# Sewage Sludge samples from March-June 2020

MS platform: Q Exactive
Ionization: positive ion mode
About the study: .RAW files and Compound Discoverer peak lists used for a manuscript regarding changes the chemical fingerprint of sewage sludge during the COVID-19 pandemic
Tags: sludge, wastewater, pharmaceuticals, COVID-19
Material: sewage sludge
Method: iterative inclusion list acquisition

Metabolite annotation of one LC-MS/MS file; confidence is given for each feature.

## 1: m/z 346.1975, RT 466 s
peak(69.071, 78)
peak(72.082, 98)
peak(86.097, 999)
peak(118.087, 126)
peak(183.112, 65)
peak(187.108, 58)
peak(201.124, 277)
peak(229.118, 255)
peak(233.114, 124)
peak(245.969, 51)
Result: Likely formula C15H27N3O6 ([M+H]+, ion C15H28N3O6+). Likely class: Polypeptides.
Possible structures for C15H27N3O6 [M+H]+ (probability): Ile-Asp-Val, CCC(C)C(N)C(=O)NC(CC(=O)O)C(=O)NC(C(=O)O)C(C)C, p=0.48; Leu-Asp-Val, CC(C)CC(N)C(=O)NC(CC(=O)O)C(=O)NC(C(=O)O)C(C)C, p=0.17; none of these, p=0.35
Peak formulas, by exact mass: 69.071: C5H9+; 72.082: C4H10N+; 86.097: C5H12N+; 118.087: C5H12NO2+; 187.108: C8H15N2O3+; 201.124: C9H17N2O3+; 229.118: C10H17N2O4+; 233.114: C9H17N2O5+

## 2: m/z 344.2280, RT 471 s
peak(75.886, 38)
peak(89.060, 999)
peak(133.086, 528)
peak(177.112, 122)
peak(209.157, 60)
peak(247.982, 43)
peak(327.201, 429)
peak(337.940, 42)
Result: heptaethylene glycol, OCCOCCOCCOCCOCCOCCOCCO; C14H30O8, [M+NH4]+. No standard was run. Likely class: Organooxygen compounds.
Possible structures for C14H30O8 [M+NH4]+ (probability): heptaethylene glycol, OCCOCCOCCOCCOCCOCCOCCO, p=0.95; none of these, p=0.05
Peak formulas, by exact mass: 89.060: C4H9O2+ (piece *CCOCCO); 133.086: C6H13O3+ (piece *CCOCCOCCO); 177.112: C8H17O4+ (piece *CCOCCOCCOCCO)

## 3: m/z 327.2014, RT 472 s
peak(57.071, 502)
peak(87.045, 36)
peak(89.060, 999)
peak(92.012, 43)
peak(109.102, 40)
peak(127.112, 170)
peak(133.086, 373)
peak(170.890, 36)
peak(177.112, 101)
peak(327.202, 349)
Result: heptaethylene glycol, OCCOCCOCCOCCOCCOCCOCCO; C14H30O8, [M+H]+. No standard was run. Likely class: Organooxygen compounds.
Possible structures for C14H30O8 [M+H]+ (probability): heptaethylene glycol, OCCOCCOCCOCCOCCOCCOCCO, p=0.94; none of these, p=0.06
Peak formulas, by exact mass: 57.071: C4H9+; 89.060: C4H9O2+ (piece *CCOCCO); 109.102: C8H13+; 127.112: C8H15O+; 133.086: C6H13O3+ (piece *CCOCCOCCO); 177.112: C8H17O4+ (piece *CCOCCOCCOCCO); 327.202: C14H31O8+ precursor

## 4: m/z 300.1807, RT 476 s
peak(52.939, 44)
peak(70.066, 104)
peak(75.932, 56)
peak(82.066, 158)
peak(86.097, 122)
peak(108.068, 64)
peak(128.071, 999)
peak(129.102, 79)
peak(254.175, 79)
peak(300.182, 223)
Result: The ion is C15H26NO5+.
Peak formulas, by exact mass: 70.066: C4H8N+; 82.066: C5H8N+; 86.097: C5H12N+; 128.071: C6H10NO2+; 300.182: C15H26NO5+ precursor

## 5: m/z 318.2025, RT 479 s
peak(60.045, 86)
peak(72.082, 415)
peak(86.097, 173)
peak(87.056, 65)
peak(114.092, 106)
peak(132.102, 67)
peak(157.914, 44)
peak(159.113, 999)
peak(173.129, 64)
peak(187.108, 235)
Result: Likely formula C14H27N3O5 ([M+H]+, ion C14H28N3O5+). Likely class: Carboxylic acids and derivatives.
Possible structures for C14H27N3O5 [M+H]+ (probability): Ser-Val-Leu, CC(C)CC(NC(=O)C(NC(=O)C(N)CO)C(C)C)C(=O)O, p=0.15; Ser-Val-Ile, CCC(C)C(NC(=O)C(NC(=O)C(N)CO)C(C)C)C(=O)O, p=0.12; none of these, p=0.73
Peak formulas, by exact mass: 60.045: C2H6NO+; 72.082: C4H10N+; 86.097: C5H12N+; 87.056: C3H7N2O+; 114.092: C6H12NO+; 132.102: C6H14NO2+; 159.113: C7H15N2O2+; 173.129: C8H17N2O2+; 187.108: C8H15N2O3+

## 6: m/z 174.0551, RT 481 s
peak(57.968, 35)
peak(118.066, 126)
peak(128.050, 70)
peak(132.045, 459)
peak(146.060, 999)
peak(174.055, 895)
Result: The ion is C10H8NO2+. Likely class: Indoles and derivatives.
Possible structures (probability): (2-oxo-2,3-dihydro-1H-indol-3-yl)acetic acid, O=C(O)CC1C(O)=Nc2ccccc21 as [M+H-H2O]+, p=0.50; 1,8b-dihydrofuro[2,3-b]indol-2-one, O=C1CC2C(=Nc3ccccc32)O1 as [M+H]+, p=0.04; none of these, p=0.46
Peak formulas, by exact mass: 118.066: C8H8N+ loss of C2O2; 128.050: C9H6N+ loss of CH2O2; 132.045: C8H6NO+ loss of C2H2O; 146.060: C9H8NO+ loss of CO; 174.055: C10H8NO2+ precursor

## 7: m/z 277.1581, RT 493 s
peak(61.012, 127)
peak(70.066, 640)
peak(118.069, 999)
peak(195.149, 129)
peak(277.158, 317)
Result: Likely formula C12H24N2O3S ([M+H]+, ion C12H25N2O3S+). Likely class: Carboxylic acids and derivatives.
Peak formulas, by exact mass: 61.012: C2H5S+; 70.066: C4H8N+; 118.069: C5H12NS+; 195.149: C11H19N2O+ loss of CH6O2S; 277.158: C12H25N2O3S+ precursor

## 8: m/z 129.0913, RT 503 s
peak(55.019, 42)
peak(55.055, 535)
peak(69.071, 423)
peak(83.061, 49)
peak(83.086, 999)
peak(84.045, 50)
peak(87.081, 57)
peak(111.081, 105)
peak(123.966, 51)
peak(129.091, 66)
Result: Likely formula C7H12O2 ([M+H]+, ion C7H13O2+). Likely class: Lactones.
Possible structures for C7H12O2 [M+H]+ (probability): CCC1CCCC(=O)O1, p=0.04; 4-butan-2-yloxetan-2-one, CCC(C)C1CC(=O)O1, p=0.04; CC1CCC(=O)OC1C, p=0.04; none of these, p=0.88
Peak formulas, by exact mass: 55.019: C3H3O+ loss of C4H10O; 55.055: C4H7+ loss of C3H6O2; 69.071: C5H9+ loss of C2H4O2; 83.086: C6H11+ loss of CH2O2; 87.081: C5H11O+ loss of C2H2O; 111.081: C7H11O+ loss of H2O; 129.091: C7H13O2+ precursor

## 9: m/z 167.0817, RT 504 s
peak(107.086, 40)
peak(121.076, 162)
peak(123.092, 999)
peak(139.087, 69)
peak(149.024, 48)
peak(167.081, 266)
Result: Likely formula C8H10N2O2 ([M+H]+, ion C8H11N2O2+). Likely class: Diazines.
Peak formulas, by exact mass: 121.076: C7H9N2+ loss of CH2O2; 123.092: C7H11N2+ loss of CO2; 139.087: C7H11N2O+ loss of CO; 167.081: C8H11N2O2+ precursor

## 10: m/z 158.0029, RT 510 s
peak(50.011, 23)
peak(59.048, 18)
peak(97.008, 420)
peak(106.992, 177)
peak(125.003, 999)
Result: Unassigned.

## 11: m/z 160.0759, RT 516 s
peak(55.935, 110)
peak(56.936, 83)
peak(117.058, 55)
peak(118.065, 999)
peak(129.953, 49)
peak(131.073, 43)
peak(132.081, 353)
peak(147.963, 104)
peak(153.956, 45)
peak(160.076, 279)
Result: Likely formula C10H9NO ([M+H]+, ion C10H10NO+). Likely class: Indoles and derivatives.
Possible structures for C10H9NO [M+H]+ (probability): Indole-3-acetaldehyde, O=CCc1c[nH]c2ccccc12, p=0.14; none of these, p=0.86
Peak formulas, by exact mass: 118.065: C8H8N+ loss of C2H2O; 132.081: C9H10N+ loss of CO; 160.076: C10H10NO+ precursor

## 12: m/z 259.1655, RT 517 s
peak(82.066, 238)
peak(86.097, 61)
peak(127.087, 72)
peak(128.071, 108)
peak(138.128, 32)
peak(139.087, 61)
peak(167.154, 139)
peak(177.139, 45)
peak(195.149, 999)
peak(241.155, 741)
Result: Likely formula C12H22N2O4 ([M+H]+, ion C12H23N2O4+). Likely class: Carboxylic acids and derivatives.
Peak formulas, by exact mass: 82.066: C5H8N+; 86.097: C5H12N+; 127.087: C6H11N2O+; 128.071: C6H10NO2+; 139.087: C7H11N2O+; 167.154: C10H19N2+ loss of C2H4O4; 177.139: C11H17N2+ loss of CH6O4; 195.149: C11H19N2O+ loss of CH2O2 + H2O; 241.155: C12H21N2O3+ loss of H2O

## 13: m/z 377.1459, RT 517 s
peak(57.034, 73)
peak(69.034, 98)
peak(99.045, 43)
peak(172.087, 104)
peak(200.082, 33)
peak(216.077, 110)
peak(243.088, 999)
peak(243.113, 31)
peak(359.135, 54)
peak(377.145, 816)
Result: C17H20N4O6, seen as [M+H]+. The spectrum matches Riboflavin, Cc1cc2nc3c(=O)[nH]c(=O)nc-3n(CC(O)C(O)C(O)CO)c2cc1C (MSI level 2). Compound class: Organoheterocyclic compounds > Pteridines and derivatives.
Peak formulas, by exact mass: 57.034: C3H5O+; 69.034: C4H5O+; 99.045: C5H7O2+; 172.087: C10H10N3+; 200.082: C11H10N3O+; 216.077: C11H10N3O2+; 359.135: C17H19N4O5+ loss of H2O; 377.145: C17H21N4O6+ precursor

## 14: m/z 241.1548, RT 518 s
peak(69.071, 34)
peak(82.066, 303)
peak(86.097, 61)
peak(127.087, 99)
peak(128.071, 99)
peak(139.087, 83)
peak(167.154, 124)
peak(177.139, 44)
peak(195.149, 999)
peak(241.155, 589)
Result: The ion is C12H21N2O3+. Likely class: Carboxylic acids and derivatives. May be an in-source fragment of 12.
Peak formulas, by exact mass: 82.066: C5H8N+; 86.097: C5H12N+; 127.087: C6H11N2O+; 128.071: C6H10NO2+; 139.087: C7H11N2O+; 167.154: C10H19N2+ loss of C2H2O3; 177.139: C11H17N2+ loss of CH2O2 + H2O; 195.149: C11H19N2O+ loss of CH2O2; 241.155: C12H21N2O3+ precursor

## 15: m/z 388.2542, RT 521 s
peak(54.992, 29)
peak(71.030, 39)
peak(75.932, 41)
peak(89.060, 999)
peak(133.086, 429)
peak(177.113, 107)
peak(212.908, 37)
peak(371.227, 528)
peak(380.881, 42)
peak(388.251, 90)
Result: Octaethylene glycol, OCCOCCOCCOCCOCCOCCOCCOCCO; C16H34O9, [M+NH4]+. No standard was run. Likely class: Organooxygen compounds.
Possible structures for C16H34O9 [M+NH4]+ (probability): Octaethylene glycol, OCCOCCOCCOCCOCCOCCOCCOCCO, p=0.91; none of these, p=0.09
Peak formulas, by exact mass: 89.060: C4H9O2+ (piece *CCOCCO); 133.086: C6H13O3+ (piece *CCOCCOCCO); 177.113: C8H17O4+ (piece *CCOCCOCCOCCO); 388.251: C16H38NO9+ precursor

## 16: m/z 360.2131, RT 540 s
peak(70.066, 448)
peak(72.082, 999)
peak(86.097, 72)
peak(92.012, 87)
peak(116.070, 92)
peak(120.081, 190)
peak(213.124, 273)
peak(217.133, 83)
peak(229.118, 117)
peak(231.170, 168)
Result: Likely formula C16H29N3O6 ([M+H]+, ion C16H30N3O6+).
Peak formulas, by exact mass: 70.066: C4H8N+; 72.082: C4H10N+; 86.097: C5H12N+; 116.070: C5H10NO2+; 120.081: C8H10N+; 213.124: C10H17N2O3+; 231.170: C11H23N2O3+

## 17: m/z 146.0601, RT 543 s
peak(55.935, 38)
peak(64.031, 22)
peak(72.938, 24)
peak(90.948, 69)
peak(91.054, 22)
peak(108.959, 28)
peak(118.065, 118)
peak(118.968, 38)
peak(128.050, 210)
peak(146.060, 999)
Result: The ion is C9H8NO+.
Peak formulas, by exact mass: 64.031: C5H4+•; 91.054: C7H7+ loss of C2HNO; 118.065: C8H8N+ loss of CO; 128.050: C9H6N+ loss of H2O; 146.060: C9H8NO+ precursor

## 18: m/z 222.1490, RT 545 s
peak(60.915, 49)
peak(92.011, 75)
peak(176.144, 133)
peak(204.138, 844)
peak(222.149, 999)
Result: The ion is C13H20NO2+.
Peak formulas, by exact mass: 176.144: C12H18N+ loss of CH2O2; 204.138: C13H18NO+ loss of H2O; 222.149: C13H20NO2+ precursor

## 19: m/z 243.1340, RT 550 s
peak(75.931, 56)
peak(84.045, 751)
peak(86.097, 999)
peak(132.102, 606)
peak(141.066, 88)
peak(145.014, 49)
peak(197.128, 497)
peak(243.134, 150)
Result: The ion is C11H19N2O4+. Likely class: Carboxylic acids and derivatives.
Peak formulas, by exact mass: 84.045: C4H6NO+; 86.097: C5H12N+; 132.102: C6H14NO2+; 141.066: C6H9N2O2+; 197.128: C10H17N2O2+ loss of CH2O2; 243.134: C11H19N2O4+ precursor

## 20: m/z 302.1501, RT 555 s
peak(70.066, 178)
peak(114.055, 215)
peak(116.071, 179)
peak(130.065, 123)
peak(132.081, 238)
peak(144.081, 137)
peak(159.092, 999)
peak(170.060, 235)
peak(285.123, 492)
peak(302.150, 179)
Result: [M+H]+ of C16H19N3O3: trp-pro, NC(Cc1c[nH]c2ccccc12)C(=O)N1CCCC1C(=O)O, or an isomer much like it. Likely class: Carboxylic acids and derivatives.
Possible structures for C16H19N3O3 [M+H]+ (probability): trp-pro, NC(Cc1c[nH]c2ccccc12)C(=O)N1CCCC1C(=O)O, p=0.94; none of these, p=0.06
Peak formulas, by exact mass: 70.066: C4H8N+; 114.055: C5H8NO2+; 116.071: C5H10NO2+; 130.065: C9H8N+; 132.081: C9H10N+; 144.081: C10H10N+; 159.092: C10H11N2+; 170.060: C11H8NO+; 302.150: C16H20N3O3+ precursor

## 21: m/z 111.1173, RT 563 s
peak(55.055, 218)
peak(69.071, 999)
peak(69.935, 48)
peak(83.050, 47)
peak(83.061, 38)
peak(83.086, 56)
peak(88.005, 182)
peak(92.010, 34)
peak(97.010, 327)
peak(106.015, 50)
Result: The ion is C8H15+.
Peak formulas, by exact mass: 55.055: C4H7+ loss of C4H8; 69.071: C5H9+ loss of C3H6; 83.086: C6H11+ loss of C2H4

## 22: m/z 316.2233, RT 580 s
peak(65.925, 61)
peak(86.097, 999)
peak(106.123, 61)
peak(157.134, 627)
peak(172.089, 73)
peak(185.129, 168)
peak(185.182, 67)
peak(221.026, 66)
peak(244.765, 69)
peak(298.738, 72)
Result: Likely formula C15H29N3O4 ([M+H]+, ion C15H30N3O4+).
Possible structures for C15H29N3O4 [M+H]+ (probability): Ala-Ile-Ile, CCC(C)C(NC(=O)C(NC(=O)C(C)N)C(C)CC)C(=O)O, p=0.08; Ala-Ile-Leu, CCC(C)C(NC(=O)C(C)N)C(=O)NC(CC(C)C)C(=O)O, p=0.06; Ala-Leu-Ile, CCC(C)C(NC(=O)C(CC(C)C)NC(=O)C(C)N)C(=O)O, p=0.05; Ala-Leu-Leu, CC(C)CC(NC(=O)C(CC(C)C)NC(=O)C(C)N)C(=O)O, p=0.03; none of these, p=0.78
Peak formulas, by exact mass: 86.097: C5H12N+; 157.134: C8H17N2O+; 185.129: C9H17N2O2+

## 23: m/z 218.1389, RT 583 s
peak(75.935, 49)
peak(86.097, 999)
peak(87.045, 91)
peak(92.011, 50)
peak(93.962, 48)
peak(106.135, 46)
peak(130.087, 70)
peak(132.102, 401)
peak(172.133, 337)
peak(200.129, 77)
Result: The ion is C10H20NO4+. Likely class: Carboxylic acids and derivatives.
Peak formulas, by exact mass: 86.097: C5H12N+; 87.045: C4H7O2+; 130.087: C6H12NO2+ loss of C4H8O2; 132.102: C6H14NO2+ loss of C4H6O2; 172.133: C9H18NO2+ loss of CH2O2; 200.129: C10H18NO3+ loss of H2O

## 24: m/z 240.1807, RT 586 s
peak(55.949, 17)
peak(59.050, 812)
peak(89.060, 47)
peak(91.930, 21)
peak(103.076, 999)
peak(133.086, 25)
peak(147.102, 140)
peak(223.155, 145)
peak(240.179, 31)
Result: Tetraglyme, COCCOCCOCCOCCOC; C10H22O5, [M+NH4]+. No standard was run. Likely class: Organooxygen compounds.
Possible structures for C10H22O5 [M+NH4]+ (probability): Tetraglyme, COCCOCCOCCOCCOC, p=0.99; none of these, p=0.01
Peak formulas, by exact mass: 59.050: C3H7O+; 89.060: C4H9O2+ (piece *COCCOC); 103.076: C5H11O2+ (piece *CCOCCOC); 147.102: C7H15O3+ (piece *CCOCCOCCOC); 223.155: C10H23O5+ loss of NH3; 240.179: C10H26NO5+ precursor

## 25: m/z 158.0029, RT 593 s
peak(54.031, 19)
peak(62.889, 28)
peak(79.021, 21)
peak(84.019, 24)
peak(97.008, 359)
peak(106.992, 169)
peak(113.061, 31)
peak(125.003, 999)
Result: No confident match or formula.

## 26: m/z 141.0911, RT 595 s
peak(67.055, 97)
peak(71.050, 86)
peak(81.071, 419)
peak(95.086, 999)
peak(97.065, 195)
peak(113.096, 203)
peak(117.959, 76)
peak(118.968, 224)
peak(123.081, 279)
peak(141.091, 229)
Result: The ion is C8H13O2+.
Peak formulas, by exact mass: 67.055: C5H7+ loss of C3H6O2; 71.050: C4H7O+ loss of C4H6O; 81.071: C6H9+ loss of C2H4O2; 95.086: C7H11+ loss of CH2O2; 97.065: C6H9O+ loss of C2H4O; 113.096: C7H13O+ loss of CO; 123.081: C8H11O+ loss of H2O; 141.091: C8H13O2+ precursor

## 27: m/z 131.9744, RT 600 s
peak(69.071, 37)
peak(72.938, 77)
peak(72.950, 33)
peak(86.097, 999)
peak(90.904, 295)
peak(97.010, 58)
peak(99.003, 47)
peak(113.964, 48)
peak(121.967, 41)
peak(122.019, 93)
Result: No annotation.

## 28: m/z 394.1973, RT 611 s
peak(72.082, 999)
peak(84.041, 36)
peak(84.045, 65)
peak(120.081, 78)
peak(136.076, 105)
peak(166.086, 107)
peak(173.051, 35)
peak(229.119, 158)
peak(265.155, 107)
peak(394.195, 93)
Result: Likely formula C19H27N3O6 ([M+H]+, ion C19H28N3O6+).
Possible structures for C19H27N3O6 [M+H]+ (probability): Glu-Val-Phe, CC(C)C(NC(=O)C(N)CCC(=O)O)C(=O)NC(Cc1ccccc1)C(=O)O, p=0.10; CC(C)C(NC(=O)CCC(N)C(=O)O)C(=O)NC(Cc1ccccc1)C(=O)O (in silico), p=0.10; Val-Phe-Glu, CC(C)C(N)C(=O)NC(Cc1ccccc1)C(=O)NC(CCC(=O)O)C(=O)O, p=0.04; Val-Glu-Phe, CC(C)C(N)C(=O)NC(CCC(=O)O)C(=O)NC(Cc1ccccc1)C(=O)O, p=0.04; none of these, p=0.72
Peak formulas, by exact mass: 72.082: C4H10N+; 84.045: C4H6NO+; 120.081: C8H10N+; 136.076: C8H10NO+; 166.086: C9H12NO2+; 229.119: C10H17N2O4+; 265.155: C14H21N2O3+; 394.195: C19H28N3O6+ precursor

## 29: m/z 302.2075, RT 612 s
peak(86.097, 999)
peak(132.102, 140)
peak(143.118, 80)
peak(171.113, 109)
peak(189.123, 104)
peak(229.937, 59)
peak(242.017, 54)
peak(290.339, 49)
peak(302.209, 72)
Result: Likely formula C14H27N3O4 ([M+H]+, ion C14H28N3O4+).
Possible structures for C14H27N3O4 [M+H]+ (probability): CC(C)CC(N)C(=O)NCC(=O)NC(CC(C)C)C(=O)O, p=0.13; Leu-Gly-Ile, CCC(C)C(NC(=O)CNC(=O)C(N)CC(C)C)C(=O)O, p=0.08; Ile-Gly-Leu, CCC(C)C(N)C(=O)NCC(=O)NC(CC(C)C)C(=O)O, p=0.07; Ile-Gly-Ile, CCC(C)C(N)C(=O)NCC(=O)NC(C(=O)O)C(C)CC, p=0.05; none of these, p=0.67
Peak formulas, by exact mass: 86.097: C5H12N+; 132.102: C6H14NO2+; 143.118: C7H15N2O+; 171.113: C8H15N2O2+; 189.123: C8H17N2O3+; 302.209: C14H28N3O4+ precursor

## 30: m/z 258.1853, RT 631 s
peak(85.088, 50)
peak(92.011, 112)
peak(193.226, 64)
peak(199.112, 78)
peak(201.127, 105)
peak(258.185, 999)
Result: Unknown.

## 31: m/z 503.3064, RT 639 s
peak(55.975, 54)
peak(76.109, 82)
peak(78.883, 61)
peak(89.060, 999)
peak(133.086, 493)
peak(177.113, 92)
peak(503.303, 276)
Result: undecaethylene glycol, OCCOCCOCCOCCOCCOCCOCCOCCOCCOCCOCCO; C22H46O12, [M+H]+. No standard was run. Likely class: Organooxygen compounds.
Possible structures for C22H46O12 [M+H]+ (probability): undecaethylene glycol, OCCOCCOCCOCCOCCOCCOCCOCCOCCOCCOCCO, p=0.93; none of these, p=0.07
Peak formulas, by exact mass: 89.060: C4H9O2+ (piece *CCOCCO); 133.086: C6H13O3+ (piece *CCOCCOCCO); 177.113: C8H17O4+ (piece *CCOCCOCCOCCO); 503.303: C22H47O12+ precursor

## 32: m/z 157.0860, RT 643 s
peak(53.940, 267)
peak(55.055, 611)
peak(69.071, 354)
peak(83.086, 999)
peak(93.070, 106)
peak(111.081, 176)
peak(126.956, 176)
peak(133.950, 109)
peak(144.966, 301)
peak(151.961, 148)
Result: The ion is C8H13O3+.
Peak formulas, by exact mass: 55.055: C4H7+; 69.071: C5H9+ loss of C3H4O3; 83.086: C6H11+ loss of C2H2O3; 93.070: C7H9+ loss of CH2O2 + H2O; 111.081: C7H11O+ loss of CH2O2

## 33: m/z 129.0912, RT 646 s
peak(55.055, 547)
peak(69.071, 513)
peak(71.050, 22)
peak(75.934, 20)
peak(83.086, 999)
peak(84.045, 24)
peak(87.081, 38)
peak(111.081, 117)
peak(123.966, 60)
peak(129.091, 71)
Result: Likely formula C7H12O2 ([M+H]+, ion C7H13O2+). Likely class: Lactones.
Possible structures for C7H12O2 [M+H]+ (probability): CCC1CCCC(=O)O1, p=0.04; 4-butan-2-yloxetan-2-one, CCC(C)C1CC(=O)O1, p=0.04; CC1CCC(=O)OC1C, p=0.04; none of these, p=0.88
Peak formulas, by exact mass: 55.055: C4H7+ loss of C3H6O2; 69.071: C5H9+ loss of C2H4O2; 83.086: C6H11+ loss of CH2O2; 111.081: C7H11O+ loss of H2O; 129.091: C7H13O2+ precursor

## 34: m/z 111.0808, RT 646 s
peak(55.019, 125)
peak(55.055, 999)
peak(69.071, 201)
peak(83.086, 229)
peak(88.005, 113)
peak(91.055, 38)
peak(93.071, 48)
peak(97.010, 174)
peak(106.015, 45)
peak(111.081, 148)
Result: The ion is C7H11O+.
Possible structures for C7H12O2 [M+H-H2O]+ (probability): 2-heptenoic acid, CCCCC=CC(=O)O, p=0.13; 5-propyloxolan-2-one, CCCC1CCC(=O)O1, p=0.06; none of these, p=0.81
Peak formulas, by exact mass: 55.019: C3H3O+ loss of C4H8; 55.055: C4H7+ loss of C3H4O; 69.071: C5H9+ loss of C2H2O; 83.086: C6H11+ loss of CO; 93.071: C7H9+ loss of H2O; 111.081: C7H11O+ precursor

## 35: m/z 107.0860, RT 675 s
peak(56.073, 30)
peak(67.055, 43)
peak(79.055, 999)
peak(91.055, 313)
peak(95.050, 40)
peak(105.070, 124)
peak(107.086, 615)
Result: The ion is C8H11+.
Possible structures for C8H12O [M+H-H2O]+ (probability): 2,5-dimethylcyclohexa-2,4-dien-1-ol, CC1=CC=C(C)C(O)C1, p=0.07; 1,5-dimethylcyclohexa-2,4-dien-1-ol, CC1=CC=CC(C)(O)C1, p=0.06; 1,4-dimethylcyclohexa-2,4-dien-1-ol, CC1=CCC(C)(O)C=C1, p=0.05; none of these, p=0.82
Peak formulas, by exact mass: 67.055: C5H7+ loss of C3H4; 79.055: C6H7+ loss of C2H4; 91.055: C7H7+ loss of CH4; 107.086: C8H11+ precursor

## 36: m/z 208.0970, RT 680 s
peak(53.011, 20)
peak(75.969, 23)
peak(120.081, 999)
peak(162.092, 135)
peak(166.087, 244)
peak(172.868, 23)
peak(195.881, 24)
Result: N-acetylphenylalanine, CC(=O)NC(Cc1ccccc1)C(=O)O; C11H13NO3, [M+H]+. No standard was run. Likely class: Carboxylic acids and derivatives.
Possible structures for C11H13NO3 [M+H]+ (probability): N-acetylphenylalanine, CC(=O)NC(Cc1ccccc1)C(=O)O, p=0.92; none of these, p=0.08
Peak formulas, by exact mass: 120.081: C8H10N+ phenylalanine immonium; 162.092: C10H12NO+ loss of CH2O2; 166.087: C9H12NO2+ loss of C2H2O

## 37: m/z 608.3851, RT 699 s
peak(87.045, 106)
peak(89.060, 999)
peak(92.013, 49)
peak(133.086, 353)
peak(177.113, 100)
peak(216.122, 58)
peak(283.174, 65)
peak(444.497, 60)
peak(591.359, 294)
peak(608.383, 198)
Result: HO-PEG13-OH, OCCOCCOCCOCCOCCOCCOCCOCCOCCOCCOCCOCCOCCO; C26H54O14, [M+NH4]+. No standard was run. Likely class: Organooxygen compounds.
Possible structures for C26H54O14 [M+NH4]+ (probability): HO-PEG13-OH, OCCOCCOCCOCCOCCOCCOCCOCCOCCOCCOCCOCCOCCO, p=0.93; none of these, p=0.07
Peak formulas, by exact mass: 87.045: C4H7O2+; 89.060: C4H9O2+ (piece *CCOCCO); 133.086: C6H13O3+ (piece *CCOCCOCCO); 177.113: C8H17O4+ (piece *CCOCCOCCOCCO); 608.383: C26H58NO14+ precursor

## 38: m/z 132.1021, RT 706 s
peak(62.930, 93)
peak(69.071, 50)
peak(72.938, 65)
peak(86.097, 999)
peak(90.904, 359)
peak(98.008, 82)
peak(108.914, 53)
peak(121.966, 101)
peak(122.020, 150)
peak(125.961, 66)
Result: Likely formula C6H13NO2 ([M+H]+, ion C6H14NO2+). Likely class: Carboxylic acids and derivatives.
Possible structures for C6H13NO2 [M+H]+ (probability): Leucine, CC(C)CC(N)C(=O)O, p=0.28; Isoleucine, CCC(C)C(N)C(=O)O, p=0.10; none of these, p=0.62
Peak formulas, by exact mass: 69.071: C5H9+ loss of CH5NO2; 86.097: C5H12N+ loss of CH2O2
